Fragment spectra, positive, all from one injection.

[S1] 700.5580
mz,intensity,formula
71.086,9,C5H11+
85.102,23,C6H13+
87.045,8,C4H7O2+
89.060,100,C4H9O2+
97.101,5,C7H13+
99.116,4,
117.089,6,
133.087,50,C6H13O3+
177.112,10,
700.556,34,C36H78NO11+ precursor
Interpretation: Likely formula C36H74O11 ([M+NH4]+, ion C36H78NO11+). Class: Organooxygen compounds. Confidence 0.96. Eluted at 12.0 min.
Structure candidates for C36H74O11 [M+NH4]+, most likely first: 0.51 CCCCCCCCCCCCCCCCOCCOCCOCCOCCOCCOCCOCCOCCOCCOCCO; 0.49 something else

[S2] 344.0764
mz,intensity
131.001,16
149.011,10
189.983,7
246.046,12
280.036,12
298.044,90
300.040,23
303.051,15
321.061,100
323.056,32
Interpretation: Unknown. Eluted at 11.9 min.

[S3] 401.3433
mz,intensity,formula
81.071,10,C6H9+
91.055,3,C7H7+
93.071,5,C7H9+
95.086,13,C7H11+
105.071,3,C8H9+
107.085,4,C8H11+
109.102,6,C8H13+
119.089,4,
175.112,5,C12H15O+
401.342,100,C27H45O2+ precursor
Interpretation: The ion is C27H45O2+. Class: Steroids and steroid derivatives. Confidence 1.00. Eluted at 12.2 min.

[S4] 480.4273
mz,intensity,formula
71.086,9,C5H11+
85.102,14,C6H13+
89.060,98,
133.087,75,
177.113,20,
239.149,77,C10H23O6+
283.175,13,
313.309,8,
463.400,100,C26H55O6+ (loss of NH3)
464.403,19,
Interpretation: Likely formula C26H54O6 ([M+NH4]+, ion C26H58NO6+). Class: Organooxygen compounds. Confidence 0.95. Eluted at 12.1 min.
Structure candidates for C26H54O6 [M+NH4]+, most likely first: 0.48 2-[2-[2-[2-(2-hexadecoxyethoxy)ethoxy]ethoxy]ethoxy]ethanol, CCCCCCCCCCCCCCCCOCCOCCOCCOCCOCCO; 0.52 something else

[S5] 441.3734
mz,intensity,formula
93.072,5,
95.087,9,C7H11+
107.088,11,
109.102,7,C8H13+
121.101,9,C9H13+
123.117,11,C9H15+
135.080,7,
145.102,4,C11H13+
149.096,16,C10H13O+
441.374,100,C30H49O2+ precursor
Interpretation: Likely formula C30H48O2 ([M+H]+, ion C30H49O2+). Class: Prenol lipids. Confidence 0.91. Eluted at 12.2 min.
Structure candidates for C30H48O2 [M+H]+, most likely first: 0.06 11-oxo-beta-amyrin, CC1(C)CCC2(C)CCC3(C)C(=CC(=O)C4C5(C)CCC(O)C(C)(C)C5CCC43C)C2C1; 0.04 11-oxo-alpha-amyrin, CC1CCC2(C)CCC3(C)C(=CC(=O)C4C5(C)CCC(O)C(C)(C)C5CCC43C)C2C1C; 0.90 something else

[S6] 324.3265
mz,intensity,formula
55.055,2,C4H7+
57.070,1,
74.060,1,
81.072,1,
83.086,2,C6H11+
88.076,3,C4H10NO+
102.093,1,
242.248,43,C15H32NO+ (loss of C6H10)
243.252,4,
324.326,100,C21H42NO+ precursor
Interpretation: Likely formula C21H41NO ([M+H]+, ion C21H42NO+). Confidence 0.98. Eluted at 11.5 min.
Structure candidates for C21H41NO [M+H]+, most likely first: 0.23 CCCCCCCCCCCCCCC(=O)NC1CCCCC1 (in silico); 0.77 something else

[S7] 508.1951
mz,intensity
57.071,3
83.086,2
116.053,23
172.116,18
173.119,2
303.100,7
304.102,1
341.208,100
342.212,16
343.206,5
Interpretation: Unassigned. Eluted at 11.7 min.

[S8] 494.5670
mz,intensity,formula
71.087,2,
89.059,4,
133.087,4,
242.285,2,C16H36N+
268.299,2,
270.316,13,C18H40N+
271.317,3,
283.174,4,
298.347,5,C20H44N+
494.567,100,C34H72N+ precursor
Interpretation: The ion is C34H72N+. Class: Organonitrogen compounds. Confidence 0.99. Eluted at 11.8 min.

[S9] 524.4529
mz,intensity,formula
85.102,13,C6H13+
89.060,75,
133.087,38,
172.117,15,
177.113,18,
283.176,36,C12H27O7+
320.138,14,
507.426,100,C28H59O7+ (loss of NH3)
508.432,23,
524.457,11,C28H62NO7+ precursor
Interpretation: Likely formula C28H58O7 ([M+NH4]+, ion C28H62NO7+). Confidence 0.95. Eluted at 12.0 min.
Structure candidates for C28H58O7 [M+NH4]+, most likely first: 0.49 CCCCCCCCCCCCCCCCOCCOCCOCCOCCOCCOCCO; 0.51 something else

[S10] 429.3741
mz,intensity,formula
81.070,8,C6H9+
93.071,4,C7H9+
95.086,11,C7H11+
105.070,3,C8H9+
107.087,3,C8H11+
109.101,3,
145.103,4,C11H13+
159.118,4,C12H15+
175.113,3,C12H15O+
429.374,100,C29H49O2+ precursor
Interpretation: Likely formula C29H48O2 ([M+H]+, ion C29H49O2+). Confidence 0.94. Eluted at 13.2 min.
Structure candidates for C29H48O2 [M+H]+, most likely first: 0.40 CCC(CCC(C)C1CCC2C3C(=O)C=C4CC(O)CCC4(C)C3CCC12C)C(C)C; 0.15 6alpha-hydroxystigmast-4-en-3-one, CCC(CCC(C)C1CCC2C3CC(O)C4=CC(=O)CCC4(C)C3CCC12C)C(C)C; 0.06 1alpha-Hydroxyvitamin D5, C=C1C(=CC=C2CCCC3(C)C2CCC3C(C)CCC(CC)C(C)C)CC(O)CC1O; 0.04 C=C1C(O)CC(=CC=C2CCCC3(C)C2CCC3C(C)C(C)CCC(C)(C)C)CC1O; 0.04 CCC(CCC(C)C1CCC2C3C(=O)C(=O)C4CCCCC4(C)C3CCC12C)C(C)C; 0.31 something else

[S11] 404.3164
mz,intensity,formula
93.070,2,
95.087,2,
103.055,3,
121.066,100,C8H9O+
122.068,6,
138.091,2,
180.102,8,C10H14NO2+
362.305,13,C23H40NO2+ (loss of C2H2O)
363.310,3,
404.317,52,C25H42NO3+ precursor
Interpretation: Likely formula C25H41NO3 ([M+H]+, ion C25H42NO3+). Confidence 0.92. Eluted at 11.5 min.

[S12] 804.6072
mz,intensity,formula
85.102,10,C6H13+
87.045,9,C4H7O2+
89.060,100,C4H9O2+
117.092,8,C6H13O2+
131.072,3,
133.087,84,C6H13O3+
134.091,3,
177.113,23,C8H17O4+
197.227,4,
804.606,68,C40H86NO14+ precursor
Interpretation: Likely formula C40H82O14 ([M+NH4]+, ion C40H86NO14+). Class: Organooxygen compounds. Confidence 0.92. Eluted at 11.1 min.
Structure candidates for C40H82O14 [M+NH4]+, most likely first: 0.49 CCCCCCCCCCCCCCOCCOCCOCCOCCOCCOCCOCCOCCOCCOCCOCCOCCOCCO; 0.51 something else

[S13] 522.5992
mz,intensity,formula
270.317,11,C18H40N+
298.347,11,C20H44N+
299.350,1,
522.598,100,C36H76N+ precursor
Interpretation: The ion is C36H76N+. Class: Organonitrogen compounds. Confidence 0.99. Eluted at 12.4 min.

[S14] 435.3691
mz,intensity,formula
85.102,8,C6H13+
89.060,89,
133.087,100,
151.097,9,C6H15O4+
177.113,30,
195.122,7,
197.227,9,C14H29+
239.149,61,C10H23O6+
285.279,7,
435.369,20,C24H51O6+ precursor
Interpretation: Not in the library, but it fragments like Laureth-5 (CCCCCCCCCCCCOCCOCCOCCOCCOCCO) offset by +28.0313 = +C2H4. Ion C24H51O6+, neutral C24H50O6. Likely change: C2H4 more (chain two carbons longer, or two methyls). Eluted at 11.3 min.

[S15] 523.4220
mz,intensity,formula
89.060,81,
133.087,100,
177.113,54,
197.227,12,C14H29+
221.139,13,
241.253,9,C16H33O+
285.279,23,C18H37O2+
327.202,39,C14H31O8+
329.307,13,C20H41O3+
523.421,37,C28H59O8+ precursor
Interpretation: Likely formula C28H58O8 ([M+H]+, ion C28H59O8+). Class: Organooxygen compounds. Confidence 0.96. Eluted at 11.2 min.
Structure candidates for C28H58O8 [M+H]+, most likely first: 0.45 CCCCCCCCCCCCCCOCCOCCOCCOCCOCCOCCOCCO; 0.55 something else

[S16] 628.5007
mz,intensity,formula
85.102,8,C6H13+
89.060,64,C4H9O2+
133.087,37,C6H13O3+
177.113,13,C8H17O4+
285.280,8,C18H37O2+
329.306,6,C20H41O3+
415.255,7,C18H39O10+
611.474,36,C32H67O10+ (loss of NH3)
612.477,13,
628.500,100,C32H70NO10+ precursor
Interpretation: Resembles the [M+NH4]+ spectrum of Polidocanol (CCCCCCCCCCCCOCCOCCOCCOCCOCCOCCOCCOCCOCCO, m/z 600.4681); the precursor differs by +C2H4. Formula C32H66O10, [M+NH4]+. Suggests C2H4 more (chain two carbons longer, or two methyls). The link is tentative. Eluted at 11.2 min.

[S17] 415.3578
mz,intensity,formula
81.071,8,C6H9+
83.086,3,C6H11+
91.053,3,
95.086,12,C7H11+
105.070,4,C8H9+
109.102,4,C8H13+
121.065,3,C8H9O+
123.119,2,
175.113,4,C12H15O+
415.359,100,C28H47O2+ precursor
Interpretation: The ion is C28H47O2+. Class: Steroids and steroid derivatives. Confidence 0.94. Eluted at 12.6 min.
Structure candidates for C28H46O2 [M+H]+, most likely first: 0.13 CC1CCC2(C)C(=CC(=O)C3C2CCC2(C)C(C(C)CCCC(C)(C)O)CCC32)C1; 0.12 COC1CCC2(C)C(=CC(=O)C3C2CCC2(C)C(C(C)CCCC(C)C)CCC32)C1; 0.10 CC(C)CCCC(C)C1CCC2C3C(C=O)C=C4CC(O)CCC4(C)C3CCC12C; 0.07 7-Ketocampesterol, CC(C)C(C)CCC(C)C1CCC2C3C(=O)C=C4CC(O)CCC4(C)C3CCC12C; 0.04 5a-Campestan-3,6-dion, CC(C)C(C)CCC(C)C1CCC2C3CC(=O)C4CC(=O)CCC4(C)C3CCC12C; 0.54 something else

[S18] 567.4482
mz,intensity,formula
89.060,88,C4H9O2+
133.087,100,C6H13O3+
177.113,67,C8H17O4+
197.227,11,C14H29+
221.139,19,C10H21O5+
241.252,9,
285.279,38,C18H37O2+
329.305,23,C20H41O3+
371.229,40,C16H35O9+
567.447,53,C30H63O9+ precursor
Interpretation: Likely formula C30H62O9 ([M+H]+, ion C30H63O9+). Class: Organooxygen compounds. Confidence 0.96. Eluted at 11.2 min.
Structure candidates for C30H62O9 [M+H]+, most likely first: 0.49 CCCCCCCCCCCCCCOCCOCCOCCOCCOCCOCCOCCOCCO; 0.51 something else

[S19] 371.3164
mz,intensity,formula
55.055,2,C4H7+
57.071,3,C4H9+
71.086,5,C5H11+
83.050,8,
101.061,46,C5H9O2+
111.045,25,C6H7O2+
129.055,100,C6H9O3+
130.059,3,
147.066,78,C6H11O4+
148.069,4,
Interpretation: Level 2: Di(2-ethylhexyl) adipate | C22H42O4 | [M+H]+ | CCCCC(CC)COC(=O)CCCCC(=O)OCC(CC)CCCC Regioisomers cannot be ruled out by MS2. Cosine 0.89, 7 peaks. Eluted at 12.2 min.

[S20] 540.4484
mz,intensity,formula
89.060,41,
133.087,32,
177.113,21,
221.139,8,
285.279,16,C18H37O2+
327.202,28,C14H31O8+
329.306,12,
523.422,100,C28H59O8+ (loss of NH3)
524.425,30,
540.448,54,C28H62NO8+ precursor
Interpretation: Likely formula C28H58O8 ([M+NH4]+, ion C28H62NO8+). Class: Organooxygen compounds. Confidence 0.94. Eluted at 11.2 min.
Structure candidates for C28H58O8 [M+NH4]+, most likely first: 0.52 CCCCCCCCCCCCCCOCCOCCOCCOCCOCCOCCOCCO; 0.48 something else

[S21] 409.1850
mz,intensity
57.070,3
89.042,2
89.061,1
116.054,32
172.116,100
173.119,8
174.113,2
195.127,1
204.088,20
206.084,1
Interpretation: Not annotated. Eluted at 11.6 min.

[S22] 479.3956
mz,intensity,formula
85.102,6,C6H13+
89.060,85,
133.087,100,
134.090,6,
177.113,51,
197.227,9,C14H29+
239.150,6,C10H23O6+
283.176,47,C12H27O7+
285.279,13,C18H37O2+
479.396,24,C26H55O7+ precursor
Interpretation: Likely formula C26H54O7 ([M+H]+, ion C26H55O7+). Class: Organooxygen compounds. Confidence 0.99. Eluted at 11.2 min.
Structure candidates for C26H54O7 [M+H]+, most likely first: 0.47 3,6,9,12,15,18-Hexaoxadotriacontan-1-ol, CCCCCCCCCCCCCCOCCOCCOCCOCCOCCOCCO; 0.53 something else

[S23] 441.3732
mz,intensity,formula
95.086,100,C7H11+
107.086,47,C8H11+
109.102,58,C8H13+
119.086,37,C9H11+
121.101,68,C9H13+
133.101,46,C10H13+
235.170,40,C15H23O2+
405.353,65,C30H45+ (loss of 2 H2O)
423.363,84,C30H47O+ (loss of H2O)
441.372,42,C30H49O2+ precursor
Interpretation: The ion is C30H49O2+. Class: Prenol lipids. Confidence 1.00. Eluted at 11.8 min.

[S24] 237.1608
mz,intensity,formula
72.081,7,C4H10N+
92.050,22,C6H6N+
100.113,80,C6H14N+
101.115,6,
110.060,5,
120.045,100,C7H6NO+
121.050,6,
163.088,17,
164.071,25,C9H10NO2+ (loss of C4H11N)
237.163,5,C13H21N2O2+ precursor
Interpretation: Procaine, C13H20N2O2, [M+H]+, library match (level 2). SMILES c1cc(N)ccc1C(=O)OCCN(CC)CC Stereochemistry is not determined. Belongs to Benzene and substituted derivatives. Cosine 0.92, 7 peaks. Eluted at 12.5 min.

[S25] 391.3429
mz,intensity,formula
85.102,10,C6H13+
89.060,99,
107.071,8,C4H11O3+
133.087,98,
134.090,6,
151.097,16,C6H15O4+
177.113,24,
195.123,100,C8H19O5+
196.127,6,
391.343,15,C22H47O5+ precursor
Interpretation: The ion is C22H47O5+. Class: Organooxygen compounds. Confidence 1.00. Eluted at 11.3 min.

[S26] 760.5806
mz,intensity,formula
45.034,3,
85.102,10,C6H13+
87.045,8,C4H7O2+
89.060,100,C4H9O2+
117.092,8,C6H13O2+
133.087,75,C6H13O3+
134.090,4,
177.113,19,C8H17O4+
743.555,4,
760.580,91,C38H82NO13+ precursor
Interpretation: Likely formula C38H78O13 ([M+NH4]+, ion C38H82NO13+). Confidence 0.97. Eluted at 11.1 min.
Structure candidates for C38H78O13 [M+NH4]+, most likely first: 0.30 CCCCCCCCCCCCCCOCCOCCOCCOCCOCCOCCOCCOCCOCCOCCOCCOCCO; 0.70 something else

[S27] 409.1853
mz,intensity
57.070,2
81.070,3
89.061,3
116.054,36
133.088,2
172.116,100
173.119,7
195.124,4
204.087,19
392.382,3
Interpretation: Not annotated. Eluted at 11.6 min.

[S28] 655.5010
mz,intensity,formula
85.102,9,C6H13+
89.060,93,C4H9O2+
133.087,100,C6H13O3+
177.113,63,C8H17O4+
221.139,21,C10H21O5+
265.165,11,C12H25O6+
285.279,40,C18H37O2+
329.306,28,C20H41O3+
459.281,18,C20H43O11+
655.500,52,C34H71O11+ precursor
Interpretation: Likely formula C34H70O11 ([M+H]+, ion C34H71O11+). Class: Organooxygen compounds. Confidence 0.97. Eluted at 11.2 min.
Structure candidates for C34H70O11 [M+H]+, most likely first: 0.47 CCCCCCCCCCCCCCOCCOCCOCCOCCOCCOCCOCCOCCOCCOCCO; 0.53 something else

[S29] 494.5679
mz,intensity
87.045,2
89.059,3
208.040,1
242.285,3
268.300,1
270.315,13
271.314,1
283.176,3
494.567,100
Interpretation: No confident match or formula. Eluted at 11.7 min.

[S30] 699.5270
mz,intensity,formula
85.102,9,C6H13+
89.060,100,C4H9O2+
117.092,11,C6H13O2+
133.087,92,C6H13O3+
177.113,50,C8H17O4+
221.139,19,C10H21O5+
265.165,9,C12H25O6+
285.280,33,C18H37O2+
329.306,23,C20H41O3+
699.527,41,C36H75O12+ precursor
Interpretation: Likely formula C36H74O12 ([M+H]+, ion C36H75O12+). Class: Organooxygen compounds. Confidence 0.96. Eluted at 11.2 min.
Structure candidates for C36H74O12 [M+H]+, most likely first: 0.47 CCCCCCCCCCCCCCOCCOCCOCCOCCOCCOCCOCCOCCOCCOCCOCCO; 0.53 something else

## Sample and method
Species: Streptomyces sp. BRA-346
Instrument: ESI-qQTOF Impact II
Dose: 50 uM
Extract: ethyl acetate crude extract
Treatment: sodium butyrate
Method: positive mode UPLC-MS/MS
Study: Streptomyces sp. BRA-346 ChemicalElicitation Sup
